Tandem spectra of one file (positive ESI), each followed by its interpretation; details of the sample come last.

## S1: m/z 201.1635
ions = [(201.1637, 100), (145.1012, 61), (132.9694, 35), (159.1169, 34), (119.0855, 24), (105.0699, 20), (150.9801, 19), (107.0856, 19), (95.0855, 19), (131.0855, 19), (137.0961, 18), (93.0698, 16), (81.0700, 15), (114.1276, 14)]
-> Ion formula C15H21+; adduct and structure open. Estimated probability 1.00. Retention time: 218 s.
Peaks: 201.1637: precursor | 159.1169: C12H15+ | 145.1012: C11H13+ | 131.0855: C10H11+ | 119.0855: C9H11+ | 107.0856: C8H11+ | 105.0699: C8H9+ | 95.0855: C7H11+ | 93.0698: C7H9+ | 81.0700: C6H9+

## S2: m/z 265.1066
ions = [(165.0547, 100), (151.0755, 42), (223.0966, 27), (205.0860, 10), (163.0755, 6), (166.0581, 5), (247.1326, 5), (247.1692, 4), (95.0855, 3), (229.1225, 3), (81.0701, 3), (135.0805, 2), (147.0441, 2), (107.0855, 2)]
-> Ion formula C14H17O5+; adduct and structure open. Estimated probability 0.98. Retention time: 219 s.
Peaks: 223.0966: C12H15O4+ | 205.0860: C12H13O3+ | 165.0547: C9H9O3+ | 163.0755: C10H11O2+ | 151.0755: C9H11O2+

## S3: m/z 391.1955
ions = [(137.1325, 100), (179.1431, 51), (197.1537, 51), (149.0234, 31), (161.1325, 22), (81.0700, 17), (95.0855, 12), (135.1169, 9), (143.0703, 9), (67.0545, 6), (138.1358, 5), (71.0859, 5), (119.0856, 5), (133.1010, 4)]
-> C18H31O9+; most likely C18H30O9 as [M+H]+. No structure assigned. Estimated probability 0.97. Retention time: 220 s.
Peaks: 197.1537: C12H21O2+ | 179.1431: C12H19O+ | 161.1325: C12H17+ | 149.0234: C8H5O3+ | 143.0703: C7H11O3+ | 137.1325: C10H17+ | 135.1169: C10H15+ | 133.1010: C10H13+ | 119.0856: C9H11+ | 95.0855: C7H11+ | 81.0700: C6H9+ | 71.0859: C5H11+ | 67.0545: C5H7+

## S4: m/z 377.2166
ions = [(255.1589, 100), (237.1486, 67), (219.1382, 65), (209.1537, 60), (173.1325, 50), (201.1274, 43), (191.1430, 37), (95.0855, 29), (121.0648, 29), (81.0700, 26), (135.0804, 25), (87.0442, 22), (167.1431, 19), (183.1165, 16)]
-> C18H33O8+; most likely C18H32O8 as [M+H]+. No structure assigned. Estimated probability 0.98. Retention time: 220 s.
Peaks: 255.1589: C14H23O4+ | 209.1537: C13H21O2+ | 201.1274: C14H17O+ | 191.1430: C13H19O+ | 183.1165: C14H15+ | 173.1325: C13H17+ | 167.1431: C11H19O+ | 135.0804: C9H11O+ | 121.0648: C8H9O+ | 95.0855: C7H11+ | 87.0442: C4H7O2+ | 81.0700: C6H9+

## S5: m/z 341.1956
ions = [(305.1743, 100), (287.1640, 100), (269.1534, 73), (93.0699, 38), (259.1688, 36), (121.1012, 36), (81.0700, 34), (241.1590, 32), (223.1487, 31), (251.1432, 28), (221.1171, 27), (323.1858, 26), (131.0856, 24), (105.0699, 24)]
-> Ion formula C18H29O6+; adduct and structure open. Estimated probability 0.99. Retention time: 221 s.
Peaks: 323.1858: C18H27O5+ | 305.1743: C18H25O4+ | 287.1640: C18H23O3+ | 269.1534: C18H21O2+ | 259.1688: C17H23O2+ | 251.1432: C18H19O+ | 241.1590: C17H21O+ | 223.1487: C17H19+ | 221.1171: C13H17O3+ | 131.0856: C10H11+ | 121.1012: C9H13+ | 105.0699: C8H9+ | 93.0699: C7H9+ | 81.0700: C6H9+

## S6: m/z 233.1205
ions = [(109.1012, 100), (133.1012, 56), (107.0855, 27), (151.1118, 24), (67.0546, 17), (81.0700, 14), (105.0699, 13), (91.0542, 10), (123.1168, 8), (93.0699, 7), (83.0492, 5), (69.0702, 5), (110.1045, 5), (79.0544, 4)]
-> Precursor ion composition C11H21O3S+; no structure assigned. Retention time: 221 s.
Peaks: 151.1118: C10H15O+ | 133.1012: C10H13+ | 123.1168: C9H15+ | 109.1012: C8H13+ | 107.0855: C8H11+ | 105.0699: C8H9+ | 93.0699: C7H9+ | 91.0542: C7H7+ | 83.0492: C5H7O+ | 81.0700: C6H9+ | 69.0702: C5H9+ | 67.0546: C5H7+

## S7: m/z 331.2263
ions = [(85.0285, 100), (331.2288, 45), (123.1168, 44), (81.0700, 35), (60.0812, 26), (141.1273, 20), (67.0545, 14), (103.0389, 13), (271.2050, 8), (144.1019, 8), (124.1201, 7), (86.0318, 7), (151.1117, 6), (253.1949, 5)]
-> Ion formula C21H31O3+; adduct and structure open. Estimated probability 1.00. Retention time: 222 s.
Peaks: 331.2288: precursor | 271.2050: C19H27O+ | 253.1949: C19H25+ | 151.1117: C10H15O+ | 141.1273: C9H17O+ | 123.1168: C9H15+ | 103.0389: C4H7O3+ | 85.0285: C4H5O2+ | 81.0700: C6H9+ | 67.0545: C5H7+

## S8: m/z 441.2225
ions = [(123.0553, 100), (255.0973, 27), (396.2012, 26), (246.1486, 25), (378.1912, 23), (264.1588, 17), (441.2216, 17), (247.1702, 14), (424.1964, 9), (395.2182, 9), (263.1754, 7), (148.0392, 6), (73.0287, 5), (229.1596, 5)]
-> Ion formula C21H33N2O8+; adduct and structure open. Estimated probability 0.93. Retention time: 222 s.
Peaks: 441.2216: precursor | 424.1964: C21H30NO8+ | 396.2012: C20H30NO7+ | 395.2182: C20H31N2O6+ | 378.1912: C20H28NO6+ | 264.1588: C15H22NO3+ | 263.1754: C15H23N2O2+ | 255.0973: C11H15N2O5+ | 247.1702: C16H23O2+ | 246.1486: C15H20NO2+ | 229.1596: C16H21O+ | 148.0392: C8H6NO2+ | 123.0553: C6H7N2O+ | 73.0287: C3H5O2+

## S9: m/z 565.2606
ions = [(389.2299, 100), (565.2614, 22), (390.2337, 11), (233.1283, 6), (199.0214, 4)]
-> C27H42NaO11+; most likely C27H42O11 as [M+Na]+. No structure assigned. Class: Steroids and steroid derivatives. Estimated probability 0.98. Retention time: 222 s.
Ranked candidates for C27H42O11 [M+Na]+: Cortolone-3-glucuronide, CC12CC(OC3OC(C(=O)O)C(O)C(O)C3O)CCC1CCC1C2C(=O)CC2(C)C1CCC2(O)C(O)CO: 21% | CC12CCC(O)CC1CCC1C2C(O)CC2(C)C1CCC2(O)C(=O)COC1OC(C(=O)O)C(O)C(O)C1O: 11% | CC12CCC(OC3OC(C(=O)O)C(O)C(O)C3O)CC1CCC1C2C(O)CC2(C)C1CCC2(O)C(=O)CO: 8% | CC12CC(=O)C(OC3OC(C(=O)O)C(O)C(O)C3O)CC1CCC1C2C(O)CC2(C)C1CCC2(O)CCO: 5% | something else: 55%
Peaks: 565.2614: precursor | 389.2299: C21H34NaO5+ | 199.0214: C6H8NaO6+

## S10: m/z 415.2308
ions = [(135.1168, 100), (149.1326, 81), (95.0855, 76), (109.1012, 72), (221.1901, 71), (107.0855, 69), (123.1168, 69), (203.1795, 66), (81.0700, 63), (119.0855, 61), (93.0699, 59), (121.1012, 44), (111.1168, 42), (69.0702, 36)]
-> Ion formula C21H35O8+; adduct and structure open. Estimated probability 0.99. Retention time: 223 s.
Peaks: 221.1901: C15H25O+ | 203.1795: C15H23+ | 149.1326: C11H17+ | 135.1168: C10H15+ | 123.1168: C9H15+ | 121.1012: C9H13+ | 119.0855: C9H11+ | 111.1168: C8H15+ | 109.1012: C8H13+ | 107.0855: C8H11+ | 95.0855: C7H11+ | 93.0699: C7H9+ | 81.0700: C6H9+ | 69.0702: C5H9+

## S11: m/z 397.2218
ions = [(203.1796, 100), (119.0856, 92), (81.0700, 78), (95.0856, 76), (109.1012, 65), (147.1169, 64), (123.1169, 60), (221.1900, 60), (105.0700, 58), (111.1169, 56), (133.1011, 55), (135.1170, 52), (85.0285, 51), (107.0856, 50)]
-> Ion formula C21H33O7+; adduct and structure open. Estimated probability 1.00. Retention time: 223 s.
Peaks: 221.1900: C15H25O+ | 203.1796: C15H23+ | 147.1169: C11H15+ | 135.1170: C10H15+ | 133.1011: C10H13+ | 123.1169: C9H15+ | 119.0856: C9H11+ | 111.1169: C8H15+ | 109.1012: C8H13+ | 107.0856: C8H11+ | 105.0700: C8H9+ | 95.0856: C7H11+ | 85.0285: C4H5O2+ | 81.0700: C6H9+

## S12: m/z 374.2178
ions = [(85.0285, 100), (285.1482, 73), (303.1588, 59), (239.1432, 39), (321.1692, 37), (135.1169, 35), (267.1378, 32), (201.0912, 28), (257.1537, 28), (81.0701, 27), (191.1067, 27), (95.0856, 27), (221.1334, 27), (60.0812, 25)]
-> Ion formula C18H32NO7+; adduct and structure open. Estimated probability 0.92. Retention time: 227 s.
Peaks: 321.1692: C18H25O5+ | 303.1588: C18H23O4+ | 285.1482: C18H21O3+ | 257.1537: C17H21O2+ | 239.1432: C17H19O+ | 201.0912: C13H13O2+ | 191.1067: C12H15O2+ | 135.1169: C10H15+ | 95.0856: C7H11+ | 85.0285: C4H5O2+ | 81.0701: C6H9+

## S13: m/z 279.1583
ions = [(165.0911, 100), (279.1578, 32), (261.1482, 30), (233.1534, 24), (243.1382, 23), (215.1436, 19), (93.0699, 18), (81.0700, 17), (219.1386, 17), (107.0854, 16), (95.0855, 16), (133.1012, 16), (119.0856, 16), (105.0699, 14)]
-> C16H23O4+; most likely C16H22O4 as [M+H]+. No structure assigned. Estimated probability 0.75. Retention time: 231 s.
Peaks: 279.1578: precursor | 261.1482: C16H21O3+ | 243.1382: C16H19O2+ | 233.1534: C15H21O2+ | 219.1386: C14H19O2+ | 215.1436: C15H19O+ | 165.0911: C10H13O2+ | 133.1012: C10H13+ | 119.0856: C9H11+ | 107.0854: C8H11+ | 105.0699: C8H9+ | 95.0855: C7H11+ | 93.0699: C7H9+ | 81.0700: C6H9+

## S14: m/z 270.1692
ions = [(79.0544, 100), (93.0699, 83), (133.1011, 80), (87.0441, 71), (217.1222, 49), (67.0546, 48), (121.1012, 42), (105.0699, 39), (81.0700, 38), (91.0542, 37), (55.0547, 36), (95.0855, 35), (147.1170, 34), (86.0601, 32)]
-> Tentative composition C14H24NO4+. Estimated probability 0.63. Retention time: 231 s.
Peaks: 217.1222: C14H17O2+ | 147.1170: C11H15+ | 133.1011: C10H13+ | 121.1012: C9H13+ | 105.0699: C8H9+ | 95.0855: C7H11+ | 93.0699: C7H9+ | 91.0542: C7H7+ | 87.0441: C4H7O2+ | 81.0700: C6H9+ | 79.0544: C6H7+ | 67.0546: C5H7+ | 55.0547: C4H7+

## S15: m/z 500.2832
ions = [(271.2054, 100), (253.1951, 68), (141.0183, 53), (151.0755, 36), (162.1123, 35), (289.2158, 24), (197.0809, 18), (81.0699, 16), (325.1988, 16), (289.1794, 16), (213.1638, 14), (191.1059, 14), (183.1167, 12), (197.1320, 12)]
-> Ion formula C25H42NO9+; adduct and structure open. Estimated probability 0.98. Retention time: 231 s.
Peaks: 289.2158: C19H29O2+ | 289.1794: C18H25O3+ | 271.2054: C19H27O+ | 253.1951: C19H25+ | 213.1638: C16H21+ | 197.1320: C15H17+ | 197.0809: C10H13O4+ | 191.1059: C12H15O2+ | 183.1167: C14H15+ | 162.1123: C7H16NO3+ | 151.0755: C9H11O2+ | 141.0183: C6H5O4+ | 81.0699: C6H9+

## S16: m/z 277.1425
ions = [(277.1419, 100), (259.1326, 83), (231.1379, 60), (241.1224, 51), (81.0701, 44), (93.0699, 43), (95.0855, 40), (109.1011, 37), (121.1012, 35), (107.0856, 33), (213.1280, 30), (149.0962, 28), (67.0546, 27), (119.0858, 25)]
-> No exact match. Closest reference: 12,15-dihydroxy-7-methyl-8-oxabicyclo[11.3.0]hexadeca-2,10-dien-9-one, CC1CCCC=CC2CC(O)CC2C(O)C=CC(=O)O1 ([M+H-H2O]+ 263.1642), shifted by +13.9793 (+O -H2). That gives C16H21O4+. Most simply CH2 oxidized to a carbonyl, position undetermined. The link is tentative. Retention time: 232 s.
Peaks: 277.1419: precursor | 259.1326: C16H19O3+ | 241.1224: C16H17O2+ | 231.1379: C15H19O2+ | 213.1280: C15H17O+ | 149.0962: C10H13O+ | 121.1012: C9H13+ | 119.0858: C9H11+ | 109.1011: C8H13+ | 107.0856: C8H11+ | 95.0855: C7H11+ | 93.0699: C7H9+ | 81.0701: C6H9+ | 67.0546: C5H7+

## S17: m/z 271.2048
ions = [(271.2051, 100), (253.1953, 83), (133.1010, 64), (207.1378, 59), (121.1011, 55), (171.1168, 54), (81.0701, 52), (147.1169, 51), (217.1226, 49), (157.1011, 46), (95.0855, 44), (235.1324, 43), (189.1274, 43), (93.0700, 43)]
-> Ion formula C19H27O+; adduct and structure open. Estimated probability 1.00. Retention time: 233 s.
Peaks: 271.2051: precursor | 253.1953: C19H25+ | 189.1274: C13H17O+ | 171.1168: C13H15+ | 157.1011: C12H13+ | 147.1169: C11H15+ | 133.1010: C10H13+ | 121.1011: C9H13+ | 95.0855: C7H11+ | 93.0700: C7H9+ | 81.0701: C6H9+

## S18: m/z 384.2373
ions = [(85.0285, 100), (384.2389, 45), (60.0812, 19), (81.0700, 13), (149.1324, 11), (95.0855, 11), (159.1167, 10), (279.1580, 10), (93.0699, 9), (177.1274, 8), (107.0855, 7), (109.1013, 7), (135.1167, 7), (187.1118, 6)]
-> CAR 13:3;O2, C20H33NO6, [M+H]+; acylcarnitine by its class-specific fragments. Retention time: 234 s.
Peaks: 384.2389: precursor | 279.1580: C16H23O4+ | 187.1118: C13H15O+ | 177.1274: C12H17O+ | 159.1167: C12H15+ | 149.1324: C11H17+ | 135.1167: C10H15+ | 109.1013: C8H13+ | 107.0855: C8H11+ | 95.0855: C7H11+ | 93.0699: C7H9+ | 85.0285: C4H5O2+ | 81.0700: C6H9+ | 60.0812: C3H10N+

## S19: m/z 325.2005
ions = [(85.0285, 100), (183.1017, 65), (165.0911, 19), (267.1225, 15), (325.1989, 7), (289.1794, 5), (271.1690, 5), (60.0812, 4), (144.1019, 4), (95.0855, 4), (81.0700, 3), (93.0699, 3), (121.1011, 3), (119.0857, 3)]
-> Tentative composition C18H29O5+. Estimated probability 0.78. Retention time: 236 s.
Peaks: 325.1989: precursor | 289.1794: C18H25O3+ | 271.1690: C18H23O2+ | 267.1225: C14H19O5+ | 183.1017: C10H15O3+ | 165.0911: C10H13O2+ | 85.0285: C4H5O2+

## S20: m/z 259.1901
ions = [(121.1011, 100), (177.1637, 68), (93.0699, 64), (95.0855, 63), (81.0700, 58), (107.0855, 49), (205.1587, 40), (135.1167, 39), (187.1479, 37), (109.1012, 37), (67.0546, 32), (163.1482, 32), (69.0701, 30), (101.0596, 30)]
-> C14H27O4+; most likely C14H26O4 as [M+H]+. No structure assigned. Estimated probability 0.90. Retention time: 238 s.
Peaks: 205.1587: C14H21O+ | 187.1479: C14H19+ | 177.1637: C13H21+ | 163.1482: C12H19+ | 135.1167: C10H15+ | 121.1011: C9H13+ | 109.1012: C8H13+ | 107.0855: C8H11+ | 101.0596: C5H9O2+ | 95.0855: C7H11+ | 93.0699: C7H9+ | 81.0700: C6H9+ | 69.0701: C5H9+ | 67.0546: C5H7+

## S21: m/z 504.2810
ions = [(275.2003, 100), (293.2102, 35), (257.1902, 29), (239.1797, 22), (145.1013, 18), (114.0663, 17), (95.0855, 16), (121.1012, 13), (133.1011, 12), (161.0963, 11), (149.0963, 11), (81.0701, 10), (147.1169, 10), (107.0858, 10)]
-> C24H42NO10+; most likely C24H38O10 as [M+NH4]+. No structure assigned. Estimated probability 0.98. Retention time: 239 s.
Peaks: 293.2102: C18H29O3+ | 275.2003: C18H27O2+ | 257.1902: C18H25O+ | 239.1797: C18H23+ | 161.0963: C11H13O+ | 149.0963: C10H13O+ | 147.1169: C11H15+ | 145.1013: C11H13+ | 133.1011: C10H13+ | 121.1012: C9H13+ | 107.0858: C8H11+ | 95.0855: C7H11+ | 81.0701: C6H9+

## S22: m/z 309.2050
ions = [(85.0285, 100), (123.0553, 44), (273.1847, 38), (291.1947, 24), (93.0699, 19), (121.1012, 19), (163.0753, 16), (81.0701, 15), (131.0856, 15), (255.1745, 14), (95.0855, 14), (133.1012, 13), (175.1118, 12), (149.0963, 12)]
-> Ion formula C18H29O4+; adduct and structure open. Estimated probability 0.98. Retention time: 245 s.
Peaks: 291.1947: C18H27O3+ | 273.1847: C18H25O2+ | 255.1745: C18H23O+ | 175.1118: C12H15O+ | 163.0753: C10H11O2+ | 149.0963: C10H13O+ | 133.1012: C10H13+ | 131.0856: C10H11+ | 121.1012: C9H13+ | 95.0855: C7H11+ | 93.0699: C7H9+ | 85.0285: C4H5O2+ | 81.0701: C6H9+

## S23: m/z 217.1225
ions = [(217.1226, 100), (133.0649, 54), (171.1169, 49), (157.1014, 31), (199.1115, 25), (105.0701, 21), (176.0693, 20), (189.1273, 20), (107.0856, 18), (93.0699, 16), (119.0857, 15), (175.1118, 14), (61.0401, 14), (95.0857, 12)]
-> Ion formula C14H17O2+; adduct and structure open. Estimated probability 1.00. Retention time: 249 s.
Peaks: 217.1226: precursor | 199.1115: C14H15O+ | 189.1273: C13H17O+ | 175.1118: C12H15O+ | 171.1169: C13H15+ | 157.1014: C12H13+ | 133.0649: C9H9O+ | 119.0857: C9H11+ | 107.0856: C8H11+ | 105.0701: C8H9+ | 95.0857: C7H11+ | 93.0699: C7H9+

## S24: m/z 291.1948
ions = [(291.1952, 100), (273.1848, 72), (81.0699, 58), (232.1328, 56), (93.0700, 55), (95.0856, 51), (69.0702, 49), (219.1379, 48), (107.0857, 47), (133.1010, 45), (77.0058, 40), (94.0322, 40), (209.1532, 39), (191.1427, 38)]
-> Ion formula C18H27O3+; adduct and structure open. Estimated probability 1.00. Retention time: 250 s.
Peaks: 291.1952: precursor | 273.1848: C18H25O2+ | 219.1379: C14H19O2+ | 209.1532: C13H21O2+ | 191.1427: C13H19O+ | 133.1010: C10H13+ | 107.0857: C8H11+ | 95.0856: C7H11+ | 93.0700: C7H9+ | 81.0699: C6H9+ | 69.0702: C5H9+

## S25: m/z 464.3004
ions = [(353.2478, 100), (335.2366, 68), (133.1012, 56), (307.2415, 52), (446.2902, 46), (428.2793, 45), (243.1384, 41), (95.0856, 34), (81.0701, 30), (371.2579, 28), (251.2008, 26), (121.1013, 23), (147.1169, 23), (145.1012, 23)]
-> C26H42NO6+; most likely C26H41NO6 as [M+H]+. No structure assigned. Estimated probability 0.94. Retention time: 253 s.
Ranked candidates for C26H41NO6 [M+H]+: CC(CCC(=O)NCC(=O)O)C1CCC2C3C(O)CC4CC(O)CCC4(C)C3CC(=O)C12C (in silico): 10% | something else: 90%
Peaks: 446.2902: C26H40NO5+ | 428.2793: C26H38NO4+ | 371.2579: C24H35O3+ | 353.2478: C24H33O2+ | 335.2366: C24H31O+ | 307.2415: C23H31+ | 251.2008: C16H27O2+ | 243.1384: C16H19O2+ | 147.1169: C11H15+ | 145.1012: C11H13+ | 133.1012: C10H13+ | 121.1013: C9H13+ | 95.0856: C7H11+ | 81.0701: C6H9+

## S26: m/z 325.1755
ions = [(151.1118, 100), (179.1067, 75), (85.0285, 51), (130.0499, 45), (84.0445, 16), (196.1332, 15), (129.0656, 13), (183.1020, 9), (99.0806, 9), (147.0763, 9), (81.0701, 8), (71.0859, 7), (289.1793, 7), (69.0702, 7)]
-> C16H25N2O5+; most likely C16H24N2O5 as [M+H]+. No structure assigned. Estimated probability 0.95. Retention time: 253 s.
Peaks: 196.1332: C11H18NO2+ | 183.1020: C10H15O3+ | 179.1067: C11H15O2+ | 151.1118: C10H15O+ | 147.0763: C5H11N2O3+ | 130.0499: C5H8NO3+ | 129.0656: C5H9N2O2+ | 99.0806: C6H11O+ | 85.0285: C4H5O2+ | 84.0445: C4H6NO+ | 81.0701: C6H9+ | 71.0859: C5H11+ | 69.0702: C5H9+

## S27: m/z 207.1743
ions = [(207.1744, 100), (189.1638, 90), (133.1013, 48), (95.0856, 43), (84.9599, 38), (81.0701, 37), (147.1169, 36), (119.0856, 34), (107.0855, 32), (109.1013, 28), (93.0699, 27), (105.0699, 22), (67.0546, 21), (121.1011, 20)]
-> Ion formula C14H23O+; adduct and structure open. Estimated probability 1.00. Retention time: 253 s.
Peaks: 207.1744: precursor | 189.1638: C14H21+ | 147.1169: C11H15+ | 133.1013: C10H13+ | 121.1011: C9H13+ | 119.0856: C9H11+ | 109.1013: C8H13+ | 107.0855: C8H11+ | 105.0699: C8H9+ | 95.0856: C7H11+ | 93.0699: C7H9+ | 81.0701: C6H9+ | 67.0546: C5H7+

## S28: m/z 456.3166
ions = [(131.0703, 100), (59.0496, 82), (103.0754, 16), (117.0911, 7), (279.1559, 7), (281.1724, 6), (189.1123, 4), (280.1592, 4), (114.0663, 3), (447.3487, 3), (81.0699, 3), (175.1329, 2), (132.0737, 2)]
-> C21H46NO9+; most likely C21H42O9 as [M+NH4]+. No structure assigned. Estimated probability 0.97. Retention time: 254 s.
Ranked candidates for C21H42O9 [M+NH4]+: CC(O)COC(C)COC(C)COC(C)COC(C)COC(C)COC(C)C(=O)O (in silico): 15% | CC(O)COC(C)COC(C)COC(C)COC(C)COC(C)COCCC(=O)O: 5% | something else: 80%
Peaks: 189.1123: C9H17O4+ | 131.0703: C6H11O3+ | 117.0911: C6H13O2+ | 103.0754: C5H11O2+ | 59.0496: C3H7O+

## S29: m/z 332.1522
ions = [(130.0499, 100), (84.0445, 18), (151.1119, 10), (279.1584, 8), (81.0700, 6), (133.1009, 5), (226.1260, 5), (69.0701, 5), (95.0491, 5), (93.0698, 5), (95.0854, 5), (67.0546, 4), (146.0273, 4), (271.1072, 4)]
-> C15H26NO5S+; most likely C15H25NO5S as [M+H]+. No structure assigned. Estimated probability 0.96. Retention time: 255 s.
Peaks: 226.1260: C12H20NOS+ | 151.1119: C10H15O+ | 133.1009: C10H13+ | 130.0499: C5H8NO3+ | 95.0854: C7H11+ | 95.0491: C6H7O+ | 93.0698: C7H9+ | 84.0445: C4H6NO+ | 81.0700: C6H9+ | 69.0701: C5H9+

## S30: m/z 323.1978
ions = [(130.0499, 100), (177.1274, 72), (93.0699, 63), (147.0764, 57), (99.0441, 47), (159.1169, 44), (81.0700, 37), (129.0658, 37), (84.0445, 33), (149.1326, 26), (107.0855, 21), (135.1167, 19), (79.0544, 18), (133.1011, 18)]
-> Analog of FA 10:2 amide of glutamine; mass difference +26.0157, +C2H2. Likely C17H26N2O4, observed as [M+H]+. Suggests C2H2 more (two carbons and a double bond). The scaffold is a hypothesis. Retention time: 255 s.
Peaks: 177.1274: C12H17O+ | 159.1169: C12H15+ | 149.1326: C11H17+ | 147.0764: C5H11N2O3+ | 135.1167: C10H15+ | 133.1011: C10H13+ | 130.0499: C5H8NO3+ | 129.0658: C5H9N2O2+ | 107.0855: C8H11+ | 93.0699: C7H9+ | 84.0445: C4H6NO+ | 81.0700: C6H9+ | 79.0544: C6H7+

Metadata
Species: Homo sapiens
Instrument: Q Exactive
Sample: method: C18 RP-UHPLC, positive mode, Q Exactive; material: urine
Data set: IIN - Seed Urine Data
